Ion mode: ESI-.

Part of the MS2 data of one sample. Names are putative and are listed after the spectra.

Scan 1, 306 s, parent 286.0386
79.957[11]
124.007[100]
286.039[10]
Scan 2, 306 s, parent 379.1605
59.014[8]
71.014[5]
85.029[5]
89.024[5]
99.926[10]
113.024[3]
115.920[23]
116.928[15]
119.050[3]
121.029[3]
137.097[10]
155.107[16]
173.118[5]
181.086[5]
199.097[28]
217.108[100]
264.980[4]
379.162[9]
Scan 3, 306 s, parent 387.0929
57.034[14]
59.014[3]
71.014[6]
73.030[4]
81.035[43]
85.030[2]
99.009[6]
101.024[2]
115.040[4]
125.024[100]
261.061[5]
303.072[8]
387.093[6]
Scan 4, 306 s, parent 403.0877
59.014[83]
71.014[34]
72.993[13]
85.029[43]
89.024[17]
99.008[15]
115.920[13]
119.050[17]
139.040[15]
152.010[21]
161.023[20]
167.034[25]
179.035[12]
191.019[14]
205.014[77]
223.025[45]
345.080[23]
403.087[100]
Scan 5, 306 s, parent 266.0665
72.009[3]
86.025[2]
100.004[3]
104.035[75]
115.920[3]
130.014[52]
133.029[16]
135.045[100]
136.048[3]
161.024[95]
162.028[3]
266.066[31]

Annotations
1 (286.0386): Likely formula C11H13NO6S ([M-H]-, ion C11H12NO6S-). (p = 0.92)
2 (379.1605): Fragment formulas: 217.108 C10H17O5-, 199.097 C10H15O4-. Likely formula C16H28O10 ([M-H]-, ion C16H27O10-). (p = 0.99)
3 (387.0929): Likely formula C16H20O11 ([M-H]-, ion C16H19O11-).
4 (403.0877): Main product ions: 223.025 C10H7O6-, 167.034 C8H7O4-, 161.023 C9H5O3-, 85.029 C4H5O2-, 71.014 C3H3O2-, 59.014 C2H3O2-. Tentative composition C16H19O12-. (p = 0.64)
5 (266.0665): Ion formula C12H12NO6-; adduct and structure open.
